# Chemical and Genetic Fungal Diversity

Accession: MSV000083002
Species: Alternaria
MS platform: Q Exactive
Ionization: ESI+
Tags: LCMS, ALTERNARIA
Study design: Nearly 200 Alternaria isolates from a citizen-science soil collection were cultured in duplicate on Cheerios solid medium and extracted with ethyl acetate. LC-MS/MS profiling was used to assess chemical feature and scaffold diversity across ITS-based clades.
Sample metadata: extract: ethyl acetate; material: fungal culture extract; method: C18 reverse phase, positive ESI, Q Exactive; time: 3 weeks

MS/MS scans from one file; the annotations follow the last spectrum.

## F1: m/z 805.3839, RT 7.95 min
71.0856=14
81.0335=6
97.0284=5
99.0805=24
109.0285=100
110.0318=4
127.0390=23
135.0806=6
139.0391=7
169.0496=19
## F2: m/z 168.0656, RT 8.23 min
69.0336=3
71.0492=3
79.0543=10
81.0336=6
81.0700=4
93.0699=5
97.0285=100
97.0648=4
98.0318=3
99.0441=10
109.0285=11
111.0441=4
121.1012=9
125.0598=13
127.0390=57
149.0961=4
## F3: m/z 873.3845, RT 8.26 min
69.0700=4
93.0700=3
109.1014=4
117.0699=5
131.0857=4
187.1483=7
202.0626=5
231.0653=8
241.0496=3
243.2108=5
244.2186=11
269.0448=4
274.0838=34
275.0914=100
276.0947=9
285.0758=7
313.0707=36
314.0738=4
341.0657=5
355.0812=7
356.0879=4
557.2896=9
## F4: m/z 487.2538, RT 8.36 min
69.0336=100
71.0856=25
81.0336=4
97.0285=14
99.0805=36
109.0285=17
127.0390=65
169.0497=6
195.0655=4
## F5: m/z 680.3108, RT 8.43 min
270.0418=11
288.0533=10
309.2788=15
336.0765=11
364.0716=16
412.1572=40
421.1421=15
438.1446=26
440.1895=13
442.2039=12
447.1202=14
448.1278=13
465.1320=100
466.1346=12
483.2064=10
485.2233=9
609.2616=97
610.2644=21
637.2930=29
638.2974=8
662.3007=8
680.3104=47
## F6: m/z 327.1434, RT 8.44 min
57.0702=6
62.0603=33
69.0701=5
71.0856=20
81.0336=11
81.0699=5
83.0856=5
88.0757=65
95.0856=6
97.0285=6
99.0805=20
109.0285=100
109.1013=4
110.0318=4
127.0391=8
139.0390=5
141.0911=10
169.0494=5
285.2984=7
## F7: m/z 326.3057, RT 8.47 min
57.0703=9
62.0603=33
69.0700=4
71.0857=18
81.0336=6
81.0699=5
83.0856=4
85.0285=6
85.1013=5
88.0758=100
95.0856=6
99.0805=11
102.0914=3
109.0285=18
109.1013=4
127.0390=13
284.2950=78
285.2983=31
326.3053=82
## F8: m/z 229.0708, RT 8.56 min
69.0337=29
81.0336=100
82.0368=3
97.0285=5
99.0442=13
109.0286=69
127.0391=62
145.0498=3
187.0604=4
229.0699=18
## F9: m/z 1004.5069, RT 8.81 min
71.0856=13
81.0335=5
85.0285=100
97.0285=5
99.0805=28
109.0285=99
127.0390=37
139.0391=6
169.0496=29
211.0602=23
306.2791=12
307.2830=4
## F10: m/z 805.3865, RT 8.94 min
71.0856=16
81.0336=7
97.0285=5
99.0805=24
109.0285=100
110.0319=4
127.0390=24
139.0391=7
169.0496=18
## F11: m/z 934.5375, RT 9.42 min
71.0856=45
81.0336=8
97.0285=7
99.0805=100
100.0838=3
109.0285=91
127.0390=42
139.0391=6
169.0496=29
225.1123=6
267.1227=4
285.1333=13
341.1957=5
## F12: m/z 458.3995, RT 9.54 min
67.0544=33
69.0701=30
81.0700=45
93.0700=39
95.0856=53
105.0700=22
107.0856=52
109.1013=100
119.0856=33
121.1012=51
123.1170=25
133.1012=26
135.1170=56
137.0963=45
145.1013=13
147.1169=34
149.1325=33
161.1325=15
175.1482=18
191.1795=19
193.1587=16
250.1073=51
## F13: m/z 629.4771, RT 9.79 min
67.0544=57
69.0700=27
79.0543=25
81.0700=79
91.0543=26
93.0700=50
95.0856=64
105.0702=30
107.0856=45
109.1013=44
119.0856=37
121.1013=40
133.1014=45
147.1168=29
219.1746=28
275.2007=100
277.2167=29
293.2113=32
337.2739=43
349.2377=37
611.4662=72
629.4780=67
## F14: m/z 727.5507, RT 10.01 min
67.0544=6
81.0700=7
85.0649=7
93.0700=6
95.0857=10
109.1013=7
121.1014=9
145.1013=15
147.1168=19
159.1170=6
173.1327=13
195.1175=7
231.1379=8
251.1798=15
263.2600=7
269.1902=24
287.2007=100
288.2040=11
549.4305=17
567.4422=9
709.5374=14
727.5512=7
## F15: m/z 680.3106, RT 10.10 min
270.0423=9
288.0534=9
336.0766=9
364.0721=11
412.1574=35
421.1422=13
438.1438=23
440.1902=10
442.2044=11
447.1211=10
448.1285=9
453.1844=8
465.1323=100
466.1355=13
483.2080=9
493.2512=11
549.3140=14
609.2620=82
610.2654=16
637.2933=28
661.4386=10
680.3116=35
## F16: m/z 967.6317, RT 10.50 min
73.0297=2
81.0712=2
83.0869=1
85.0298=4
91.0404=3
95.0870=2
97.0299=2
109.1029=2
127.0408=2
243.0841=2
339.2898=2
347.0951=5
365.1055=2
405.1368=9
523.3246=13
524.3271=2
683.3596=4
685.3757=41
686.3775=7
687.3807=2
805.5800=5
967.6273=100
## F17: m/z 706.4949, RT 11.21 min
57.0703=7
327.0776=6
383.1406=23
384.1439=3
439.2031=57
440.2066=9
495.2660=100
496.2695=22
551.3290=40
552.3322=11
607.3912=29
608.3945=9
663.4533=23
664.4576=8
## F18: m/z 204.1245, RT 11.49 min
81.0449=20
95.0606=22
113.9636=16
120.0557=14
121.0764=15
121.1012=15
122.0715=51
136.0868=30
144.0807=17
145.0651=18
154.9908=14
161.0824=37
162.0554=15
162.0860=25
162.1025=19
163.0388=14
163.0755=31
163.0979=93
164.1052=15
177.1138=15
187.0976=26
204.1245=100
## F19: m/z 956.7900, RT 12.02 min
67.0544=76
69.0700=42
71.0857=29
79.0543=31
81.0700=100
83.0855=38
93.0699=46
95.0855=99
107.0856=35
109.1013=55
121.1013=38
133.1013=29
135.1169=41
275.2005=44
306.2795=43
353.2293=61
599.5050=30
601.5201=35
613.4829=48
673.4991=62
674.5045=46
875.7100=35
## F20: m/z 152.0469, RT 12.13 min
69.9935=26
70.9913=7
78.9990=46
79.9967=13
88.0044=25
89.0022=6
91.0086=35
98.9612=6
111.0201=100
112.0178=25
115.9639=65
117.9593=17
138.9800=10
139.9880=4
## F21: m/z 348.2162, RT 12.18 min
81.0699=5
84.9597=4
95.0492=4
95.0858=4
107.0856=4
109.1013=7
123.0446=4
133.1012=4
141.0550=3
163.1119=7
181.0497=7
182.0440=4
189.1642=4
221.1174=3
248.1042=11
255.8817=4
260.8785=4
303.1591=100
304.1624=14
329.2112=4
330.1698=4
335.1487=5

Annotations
F1 (805.3839): The ion is C38H61O18+.
Peak assignments: 71.0856 = C5H11+; 81.0335 = C5H5O+; 97.0284 = C5H5O2+; 99.0805 = C6H11O+; 109.0285 = C6H5O2+; 127.0390 = C6H7O3+; 135.0806 = C9H11O+; 139.0391 = C7H7O3+; 169.0496 = C8H9O4+
F2 (168.0656): The ion is C8H10NO3+.
Peak assignments: 79.0543 = C6H7+ (loss of C2H3NO3); 81.0336 = C5H5O+ (loss of C3H5NO2); 81.0700 = C6H9+ (loss of C2HNO3); 93.0699 = C7H9+ (loss of CHNO3); 97.0285 = C5H5O2+ (loss of C3H5NO); 99.0441 = C5H7O2+ (loss of C3H3NO); 109.0285 = C6H5O2+ (loss of C2H5NO); 111.0441 = C6H7O2+ (loss of C2H3NO); 125.0598 = C7H9O2+ (loss of HNCO); 127.0390 = C6H7O3+ (loss of C2H3N)
F3 (873.3845): No confident match or formula.
F4 (487.2538): The ion is C24H39O10+. Class: Saccharolipids.
Peak assignments: 69.0336 = C4H5O+; 71.0856 = C5H11+; 81.0336 = C5H5O+; 97.0285 = C5H5O2+; 99.0805 = C6H11O+; 109.0285 = C6H5O2+; 127.0390 = C6H7O3+; 169.0497 = C8H9O4+
F5 (680.3108): No confident match or formula.
F6 (327.1434): The ion is C16H23O7+. Confidence 0.99.
Peak assignments: 57.0702 = C4H9+; 69.0701 = C5H9+; 71.0856 = C5H11+; 81.0336 = C5H5O+; 81.0699 = C6H9+; 83.0856 = C6H11+; 95.0856 = C7H11+; 97.0285 = C5H5O2+; 99.0805 = C6H11O+; 109.0285 = C6H5O2+; 109.1013 = C8H13+; 127.0391 = C6H7O3+; 139.0390 = C7H7O3+; 141.0911 = C8H13O2+; 169.0494 = C8H9O4+
F7 (326.3057): The ion is C20H40NO2+.
Peak assignments: 57.0703 = C4H9+; 62.0603 = C2H8NO+; 69.0700 = C5H9+; 71.0857 = C5H11+; 81.0336 = C5H5O+; 81.0699 = C6H9+; 83.0856 = C6H11+; 85.0285 = C4H5O2+; 85.1013 = C6H13+; 88.0758 = C4H10NO+; 95.0856 = C7H11+; 99.0805 = C6H11O+; 284.2950 = C18H38NO+ (loss of C2H2O); 326.3053 = C20H40NO2+ (precursor)
F8 (229.0708): The ion is C10H13O6+.
Peak assignments: 69.0337 = C4H5O+; 81.0336 = C5H5O+; 97.0285 = C5H5O2+; 99.0442 = C5H7O2+; 109.0286 = C6H5O2+; 127.0391 = C6H7O3+; 229.0699 = C10H13O6+ (precursor)
F9 (1004.5069): C48H78NO21+; most likely C48H74O21 as [M+NH4]+. No structure assigned.
Peak assignments: 71.0856 = C5H11+; 81.0335 = C5H5O+; 85.0285 = C4H5O2+; 97.0285 = C5H5O2+; 99.0805 = C6H11O+; 109.0285 = C6H5O2+; 127.0390 = C6H7O3+; 139.0391 = C7H7O3+; 169.0496 = C8H9O4+; 211.0602 = C10H11O5+; 306.2791 = C20H36NO+
F10 (805.3865): The ion is C38H61O18+.
Peak assignments: 71.0856 = C5H11+; 81.0336 = C5H5O+; 97.0285 = C5H5O2+; 99.0805 = C6H11O+; 109.0285 = C6H5O2+; 127.0390 = C6H7O3+; 139.0391 = C7H7O3+; 169.0496 = C8H9O4+
F11 (934.5375): C46H80NO18+; most likely C46H76O18 as [M+NH4]+. No structure assigned.
Peak assignments: 71.0856 = C5H11+; 81.0336 = C5H5O+; 97.0285 = C5H5O2+; 99.0805 = C6H11O+; 109.0285 = C6H5O2+; 127.0390 = C6H7O3+; 139.0391 = C7H7O3+; 169.0496 = C8H9O4+; 225.1123 = C12H17O4+; 267.1227 = C14H19O5+; 285.1333 = C14H21O6+; 341.1957 = C18H29O6+
F12 (458.3995): C30H52NO2+; most likely C30H48O2 as [M+NH4]+. No structure assigned. Class: Prenol lipids.
Peak assignments: 67.0544 = C5H7+; 69.0701 = C5H9+; 81.0700 = C6H9+; 93.0700 = C7H9+; 95.0856 = C7H11+; 105.0700 = C8H9+; 107.0856 = C8H11+; 109.1013 = C8H13+; 119.0856 = C9H11+; 123.1170 = C9H15+; 133.1012 = C10H13+; 135.1170 = C10H15+; 137.0963 = C9H13O+; 145.1013 = C11H13+; 147.1169 = C11H15+; 149.1325 = C11H17+; 161.1325 = C12H17+; 175.1482 = C13H19+; 191.1795 = C14H23+; 193.1587 = C13H21O+
F13 (629.4771): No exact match. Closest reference: DG 36:6 ([M+H]+ 613.4827), shifted by +15.9949 (+O). Likely C39H64O6, observed as [M+H]+. The formula is firmer than the structure.
Peak assignments: 67.0544 = C5H7+; 69.0700 = C5H9+; 79.0543 = C6H7+; 81.0700 = C6H9+; 91.0543 = C7H7+; 93.0700 = C7H9+; 95.0856 = C7H11+; 105.0702 = C8H9+; 107.0856 = C8H11+; 109.1013 = C8H13+; 119.0856 = C9H11+; 133.1014 = C10H13+; 147.1168 = C11H15+; 275.2007 = C18H27O2+; 277.2167 = C18H29O2+; 629.4780 = C39H65O6+ (precursor)
F14 (727.5507): Ion formula probably C45H75O7+. Confidence 0.57.
Peak assignments: 67.0544 = C5H7+; 81.0700 = C6H9+; 85.0649 = C5H9O+; 93.0700 = C7H9+; 95.0857 = C7H11+; 109.1013 = C8H13+; 145.1013 = C11H13+; 147.1168 = C11H15+; 159.1170 = C12H15+; 173.1327 = C13H17+; 195.1175 = C15H15+; 231.1379 = C15H19O2+; 251.1798 = C19H23+; 269.1902 = C19H25O+; 287.2007 = C19H27O2+; 549.4305 = C37H57O3+; 567.4422 = C37H59O4+; 727.5512 = C45H75O7+ (precursor)
F15 (680.3106): Unknown.
F16 (967.6317): No annotation.
F17 (706.4949): No annotation.
F18 (204.1245): The ion is C10H14N5+. Confidence 1.00.
Peak assignments: 81.0449 = C4H5N2+; 95.0606 = C5H7N2+; 120.0557 = C6H6N3+ (loss of C4H8N2); 121.0764 = C7H9N2+ (loss of C3H5N3); 122.0715 = C6H8N3+ (loss of C4H6N2); 136.0868 = C7H10N3+ (loss of C3H4N2); 161.0824 = C8H9N4+ (loss of C2H5N); 162.1025 = C9H12N3+ (loss of CH2N2); 163.0979 = C8H11N4+ (loss of C2H3N); 164.1052 = C8H12N4+•; 187.0976 = C10H11N4+ (loss of NH3); 204.1245 = C10H14N5+ (precursor)
F19 (956.7900): The ion is C57H107NNaO8+. Another ion of the same compound would help confirm this. Confidence 0.96.
Peak assignments: 67.0544 = C5H7+; 69.0700 = C5H9+; 71.0857 = C5H11+; 79.0543 = C6H7+; 81.0700 = C6H9+; 83.0855 = C6H11+; 93.0699 = C7H9+; 95.0855 = C7H11+; 107.0856 = C8H11+; 109.1013 = C8H13+; 133.1013 = C10H13+; 135.1169 = C10H15+; 275.2005 = C18H27O2+; 306.2795 = C20H36NO+; 353.2293 = C18H34NaO5+; 599.5050 = C39H67O4+; 601.5201 = C39H69O4+
F20 (152.0469): No annotation.
F21 (348.2162): The ion is C20H30NO4+.
Peak assignments: 81.0699 = C6H9+; 95.0492 = C6H7O+; 95.0858 = C7H11+; 109.1013 = C8H13+; 133.1012 = C10H13+; 163.1119 = C11H15O+; 181.0497 = C9H9O4+; 182.0440 = C8H8NO4+; 248.1042 = C14H16O4+•; 303.1591 = C18H23O4+ (loss of C2H7N)
